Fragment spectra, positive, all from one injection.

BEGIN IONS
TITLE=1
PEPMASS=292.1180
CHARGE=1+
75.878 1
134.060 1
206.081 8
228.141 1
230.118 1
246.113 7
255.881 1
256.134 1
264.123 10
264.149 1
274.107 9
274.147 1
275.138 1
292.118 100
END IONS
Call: Ion formula C15H18NO5+; adduct and structure open. Estimated probability 0.99. Observed at 135 s.

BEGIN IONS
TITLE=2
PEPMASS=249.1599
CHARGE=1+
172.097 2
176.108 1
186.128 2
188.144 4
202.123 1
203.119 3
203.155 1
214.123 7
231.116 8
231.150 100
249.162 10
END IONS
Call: Main product ions: 231.150 C14H19N2O+, 214.123 C14H16NO+. Likely formula C14H20N2O2 ([M+H]+, ion C14H21N2O2+). Estimated probability 0.73. Observed at 136 s.

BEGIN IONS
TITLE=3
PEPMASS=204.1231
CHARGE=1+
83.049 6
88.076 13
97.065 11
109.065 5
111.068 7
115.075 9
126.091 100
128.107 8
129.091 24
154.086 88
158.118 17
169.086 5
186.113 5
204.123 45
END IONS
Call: Main product ions: 154.086 C8H12NO2+, 129.091 C7H13O2+, 126.091 C7H12NO+. Ion formula C9H18NO4+; adduct and structure open. Estimated probability 1.00. Observed at 140 s.

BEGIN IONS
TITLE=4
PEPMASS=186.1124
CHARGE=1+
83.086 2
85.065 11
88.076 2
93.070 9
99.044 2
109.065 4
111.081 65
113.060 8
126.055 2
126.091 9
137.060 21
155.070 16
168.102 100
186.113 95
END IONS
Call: Fragments: 168.102 C9H14NO2+, 111.081 C7H11O+. Ion formula C9H16NO3+; adduct and structure open. Estimated probability 1.00. Observed at 141 s.

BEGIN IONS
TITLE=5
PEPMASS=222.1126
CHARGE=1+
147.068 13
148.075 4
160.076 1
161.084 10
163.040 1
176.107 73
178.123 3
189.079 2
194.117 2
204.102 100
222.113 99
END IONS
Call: Fragments: 204.102 C12H14NO2+, 176.107 C11H14NO+. Likely formula C12H15NO3 ([M+H]+, ion C12H16NO3+). Estimated probability 0.92. Observed at 142 s.

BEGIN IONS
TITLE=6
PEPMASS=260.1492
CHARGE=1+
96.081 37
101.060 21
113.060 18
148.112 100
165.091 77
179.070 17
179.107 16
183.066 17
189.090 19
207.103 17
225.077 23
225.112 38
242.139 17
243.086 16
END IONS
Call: Fragments: 225.112 C12H17O4+, 165.091 C10H13O2+, 101.060 C5H9O2+. Ion formula C12H22NO5+; adduct and structure open. Estimated probability 0.99. Observed at 142 s.

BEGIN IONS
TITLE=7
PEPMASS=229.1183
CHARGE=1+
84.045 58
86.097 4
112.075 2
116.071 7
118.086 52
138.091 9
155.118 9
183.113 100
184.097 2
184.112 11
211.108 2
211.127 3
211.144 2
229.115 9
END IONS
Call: Fragments: 183.113 C9H15N2O2+, 118.086 C5H12NO2+, 84.045 C4H6NO+. Level 3: C10H16N2O4 | [M+H]+ | Pyroglutamylvaline or isomer | CC(C)C(NC(=O)C1CCC(=O)N1)C(=O)O. Observed at 148 s.

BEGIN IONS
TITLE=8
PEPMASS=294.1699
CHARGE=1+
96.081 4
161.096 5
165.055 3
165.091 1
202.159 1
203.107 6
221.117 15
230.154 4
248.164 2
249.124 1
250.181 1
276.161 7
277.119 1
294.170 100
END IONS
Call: Assigned ions: 230.154 C15H20NO+, 221.117 C13H17O3+, 203.107 C13H15O2+, 165.055 C9H9O3+, 161.096 C11H13O+, 96.081 C6H10N+. Ion formula C16H24NO4+; adduct and structure open. Estimated probability 0.99. Observed at 155 s.

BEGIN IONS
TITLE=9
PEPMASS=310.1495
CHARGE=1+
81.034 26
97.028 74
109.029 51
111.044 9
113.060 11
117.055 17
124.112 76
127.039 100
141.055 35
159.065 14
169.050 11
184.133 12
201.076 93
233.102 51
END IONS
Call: Main product ions: 201.076 C9H13O5+, 127.039 C6H7O3+. Ion formula C12H24NO8+; adduct and structure open. Estimated probability 1.00. Observed at 160 s.

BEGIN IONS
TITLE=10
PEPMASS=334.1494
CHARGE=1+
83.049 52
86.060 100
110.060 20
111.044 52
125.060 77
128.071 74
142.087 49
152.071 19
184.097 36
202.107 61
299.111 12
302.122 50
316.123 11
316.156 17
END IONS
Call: Fragments: 202.107 C9H16NO4+, 125.060 C7H9O2+. Ion formula C14H24NO8+; adduct and structure open. Estimated probability 0.91. Observed at 163 s.

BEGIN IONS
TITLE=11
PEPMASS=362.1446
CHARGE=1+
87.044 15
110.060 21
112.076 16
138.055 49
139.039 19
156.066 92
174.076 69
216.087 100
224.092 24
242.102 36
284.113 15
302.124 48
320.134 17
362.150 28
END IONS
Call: Peaks explained: 302.124 C13H20NO7+, 242.102 C11H16NO5+, 216.087 C9H14NO5+, 174.076 C7H12NO4+, 156.066 C7H10NO3+, 138.055 C7H8NO2+. Ion formula C15H24NO9+; adduct and structure open. Estimated probability 0.97. Observed at 164 s.

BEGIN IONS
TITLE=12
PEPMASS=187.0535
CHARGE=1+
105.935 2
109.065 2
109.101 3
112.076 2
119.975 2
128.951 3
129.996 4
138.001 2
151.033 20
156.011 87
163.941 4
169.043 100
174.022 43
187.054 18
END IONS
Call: Assigned ions: 169.043 C7H9N2OS+, 156.011 C6H6NO2S+, 151.033 C7H7N2S+, 129.996 C4H4NO2S+. Likely formula C7H10N2O2S ([M+H]+, ion C7H11N2O2S+). Estimated probability 0.99. Observed at 164 s.
Structure candidates for C7H10N2O2S [M+H]+, most likely first: 2-(1-hydroxyethyl)-N-methyl-1,3-thiazole-4-carboxamide, CNC(=O)c1csc(C(C)O)n1: 0.47 | other: 0.53

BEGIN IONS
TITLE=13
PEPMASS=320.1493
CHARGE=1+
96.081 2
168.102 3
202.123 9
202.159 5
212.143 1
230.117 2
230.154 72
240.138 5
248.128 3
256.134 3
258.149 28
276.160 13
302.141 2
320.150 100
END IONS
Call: Peaks explained: 276.160 C16H22NO3+, 258.149 C16H20NO2+, 240.138 C16H18NO+, 230.154 C15H20NO+, 202.159 C14H20N+, 202.123 C13H16NO+. Likely formula C17H21NO5 ([M+H]+, ion C17H22NO5+). Estimated probability 0.88. Observed at 166 s.

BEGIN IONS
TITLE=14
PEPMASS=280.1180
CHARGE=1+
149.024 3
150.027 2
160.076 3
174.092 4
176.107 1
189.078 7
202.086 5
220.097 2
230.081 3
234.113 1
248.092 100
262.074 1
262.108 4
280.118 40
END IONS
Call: Fragments: 248.092 C13H14NO4+, 202.086 C12H12NO2+. Ion formula C14H18NO5+; adduct and structure open. Estimated probability 1.00. Observed at 168 s.

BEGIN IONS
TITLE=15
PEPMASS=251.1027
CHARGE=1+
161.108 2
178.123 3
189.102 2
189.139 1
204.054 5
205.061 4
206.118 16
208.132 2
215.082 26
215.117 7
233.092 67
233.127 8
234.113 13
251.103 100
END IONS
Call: Main product ions: 233.092 C12H13N2O3+, 215.082 C12H11N2O2+, 205.061 C10H9N2O3+. Ion formula C12H15N2O4+; adduct and structure open. Estimated probability 0.99. Observed at 169 s.

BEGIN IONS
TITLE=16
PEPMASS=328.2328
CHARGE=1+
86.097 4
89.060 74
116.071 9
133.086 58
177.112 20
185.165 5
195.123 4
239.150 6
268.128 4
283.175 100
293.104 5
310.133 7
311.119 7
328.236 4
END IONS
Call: Main product ions: 283.175 C12H27O7+, 133.086 C6H13O3+, 89.060 C4H9O2+. Likely formula C14H30O7 ([M+NH4]+, ion C14H34NO7+). Estimated probability 0.95. Observed at 171 s.

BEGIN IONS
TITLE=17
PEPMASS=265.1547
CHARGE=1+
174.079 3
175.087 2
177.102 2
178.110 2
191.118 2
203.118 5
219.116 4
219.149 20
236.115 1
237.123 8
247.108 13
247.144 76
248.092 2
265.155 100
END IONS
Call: Main product ions: 247.144 C14H19N2O2+, 237.123 C12H17N2O3+, 219.149 C13H19N2O+. Ion formula C14H21N2O3+; adduct and structure open. Estimated probability 1.00. Observed at 173 s.
Structure candidates for C14H20N2O3 [M+H]+, most likely first: CC(C)C(NC(=O)CNCc1ccccc1)C(=O)O: 0.05 | Phenylalanylvaline, CC(C)C(NC(=O)C(N)Cc1ccccc1)C(=O)O: 0.04 | Valylphenylalanine, CC(C)C(N)C(=O)NC(Cc1ccccc1)C(=O)O: 0.04 | other: 0.87

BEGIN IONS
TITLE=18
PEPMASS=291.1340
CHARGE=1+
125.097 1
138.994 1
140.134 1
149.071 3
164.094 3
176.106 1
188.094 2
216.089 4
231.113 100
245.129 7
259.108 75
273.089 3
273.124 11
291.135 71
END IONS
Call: Peaks explained: 259.108 C14H15N2O3+, 231.113 C13H15N2O2+. Likely formula C15H18N2O4 ([M+H]+, ion C15H19N2O4+). Estimated probability 0.78. Observed at 178 s.

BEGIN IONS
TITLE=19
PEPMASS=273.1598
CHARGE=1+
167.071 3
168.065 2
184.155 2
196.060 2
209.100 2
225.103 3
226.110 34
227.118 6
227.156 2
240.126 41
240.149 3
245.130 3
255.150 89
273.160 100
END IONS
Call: Fragment formulas: 255.150 C16H19N2O+, 227.118 C14H15N2O+. Likely formula C16H20N2O2 ([M+H]+, ion C16H21N2O2+). Estimated probability 0.96. Observed at 181 s.

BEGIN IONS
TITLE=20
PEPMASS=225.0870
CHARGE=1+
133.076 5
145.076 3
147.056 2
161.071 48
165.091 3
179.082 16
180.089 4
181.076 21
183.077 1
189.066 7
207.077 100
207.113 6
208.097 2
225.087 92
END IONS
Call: Peaks explained: 207.077 C10H11N2O3+, 189.066 C10H9N2O2+, 179.082 C9H11N2O2+, 161.071 C9H9N2O+, 133.076 C8H9N2+. Likely formula C10H12N2O4 ([M+H]+, ion C10H13N2O4+). Estimated probability 0.92. Observed at 182 s.
Structure candidates for C10H12N2O4 [M+H]+, most likely first: 3-[5-(2-carboxyethyl)pyrazin-2-yl]propanoic acid, O=C(O)CCc1cnc(CCC(=O)O)cn1: 0.23 | other: 0.77

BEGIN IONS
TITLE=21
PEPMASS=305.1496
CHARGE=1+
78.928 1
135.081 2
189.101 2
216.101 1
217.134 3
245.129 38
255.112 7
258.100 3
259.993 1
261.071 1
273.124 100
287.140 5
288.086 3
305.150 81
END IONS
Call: Fragments: 273.124 C15H17N2O3+, 245.129 C14H17N2O2+. Likely formula C16H20N2O4 ([M+H]+, ion C16H21N2O4+). Estimated probability 0.95. Observed at 185 s.
Structure candidates for C16H20N2O4 [M+H]+, most likely first: Tomaymycin, CC=C1CC2C(OC)Nc3cc(O)c(OC)cc3C(=O)N2C1: 0.39 | other: 0.61

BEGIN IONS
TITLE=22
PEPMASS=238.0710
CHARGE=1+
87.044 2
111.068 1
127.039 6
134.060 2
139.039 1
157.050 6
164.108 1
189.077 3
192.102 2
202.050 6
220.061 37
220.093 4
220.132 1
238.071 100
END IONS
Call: Peaks explained: 220.061 C11H10NO4+, 202.050 C11H8NO3+, 157.050 C7H9O4+, 127.039 C6H7O3+. Tentative composition C11H12NO5+. Estimated probability 0.72. Observed at 186 s.

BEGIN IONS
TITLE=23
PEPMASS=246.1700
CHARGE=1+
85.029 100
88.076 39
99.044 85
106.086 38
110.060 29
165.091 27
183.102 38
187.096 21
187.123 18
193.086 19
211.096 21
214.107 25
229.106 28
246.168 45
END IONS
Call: Fragment formulas: 183.102 C10H15O3+, 99.044 C5H7O2+, 88.076 C4H10NO+, 85.029 C4H5O2+. Ion formula C12H24NO4+; adduct and structure open. Estimated probability 0.98. Observed at 189 s.

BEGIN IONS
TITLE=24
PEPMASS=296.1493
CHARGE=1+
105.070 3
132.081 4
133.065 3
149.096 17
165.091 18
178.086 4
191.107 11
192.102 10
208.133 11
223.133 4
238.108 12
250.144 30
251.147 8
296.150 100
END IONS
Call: Likely formula C15H21NO5 ([M+H]+, ion C15H22NO5+). Estimated probability 0.89. Observed at 190 s.

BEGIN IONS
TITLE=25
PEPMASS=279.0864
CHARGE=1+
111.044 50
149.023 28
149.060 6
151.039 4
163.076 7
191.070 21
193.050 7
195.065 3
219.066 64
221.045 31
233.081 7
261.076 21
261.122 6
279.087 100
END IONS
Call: Assigned ions: 221.045 C11H9O5+, 219.066 C12H11O4+, 111.044 C6H7O2+. Likely formula C14H14O6 ([M+H]+, ion C14H15O6+). Estimated probability 0.95. Observed at 190 s.

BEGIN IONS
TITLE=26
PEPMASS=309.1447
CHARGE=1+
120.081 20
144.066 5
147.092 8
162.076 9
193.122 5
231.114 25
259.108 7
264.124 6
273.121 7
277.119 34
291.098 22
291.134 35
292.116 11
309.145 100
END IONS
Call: Fragments: 291.134 C15H19N2O4+, 277.119 C14H17N2O4+, 231.114 C13H15N2O2+. Likely formula C15H20N2O5 ([M+H]+, ion C15H21N2O5+). Estimated probability 0.91. Observed at 195 s.
Structure candidates for C15H20N2O5 [M+H]+, most likely first: NC(Cc1ccccc1)C(=O)NC(CCCC(=O)O)C(=O)O (in silico): 0.11 | other: 0.89

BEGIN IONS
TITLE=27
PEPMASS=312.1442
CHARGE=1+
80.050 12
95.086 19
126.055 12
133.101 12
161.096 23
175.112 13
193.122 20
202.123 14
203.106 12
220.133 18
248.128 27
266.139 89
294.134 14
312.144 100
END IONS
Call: Main product ions: 266.139 C14H20NO4+, 248.128 C14H18NO3+. 3-Pyrrolidineacetic acid, 2-carboxy-4-[(1Z,3E,5R)-5-carboxy-1-methyl-1,3-hexadien-1-yl]-, (2S,3S,4S)-, C15H21NO6, [M+H]+, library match (level 2). SMILES CC(=CC=CC(C)C(=O)O)C1CNC(C(=O)O)C1CC(=O)O. Observed at 196 s.

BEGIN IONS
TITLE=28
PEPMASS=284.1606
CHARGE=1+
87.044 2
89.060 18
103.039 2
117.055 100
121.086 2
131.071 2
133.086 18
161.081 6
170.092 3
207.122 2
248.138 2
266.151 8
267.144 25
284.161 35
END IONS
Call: Main product ions: 133.086 C6H13O3+, 117.055 C5H9O3+. Formula C13H21N3O4 ([M+H]+), rings plus double bonds: 5. No structure assigned. Observed at 198 s.

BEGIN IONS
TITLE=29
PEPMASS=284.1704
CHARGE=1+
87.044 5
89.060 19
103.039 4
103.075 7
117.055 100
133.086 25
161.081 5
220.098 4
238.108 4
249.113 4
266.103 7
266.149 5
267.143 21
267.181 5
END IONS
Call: Peaks explained: 267.143 C11H23O7+, 133.086 C6H13O3+, 117.055 C5H9O3+, 89.060 C4H9O2+. Likely formula C11H22O7 ([M+NH4]+, ion C11H26NO7+). Estimated probability 0.98. Observed at 199 s.

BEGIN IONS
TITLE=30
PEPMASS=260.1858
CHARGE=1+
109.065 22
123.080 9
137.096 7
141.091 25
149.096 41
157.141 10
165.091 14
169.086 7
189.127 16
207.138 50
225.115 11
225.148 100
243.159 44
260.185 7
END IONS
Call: Ion formula C13H26NO4+; adduct and structure open. Estimated probability 1.00. Observed at 199 s.

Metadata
Source given for the study: Ocean Environmental Samples
Instrument: Q Exactive
Sample metadata: method: Q Exactive LC-MS
Data set: 220420 PlumesBlooms EnvMetabOrbi
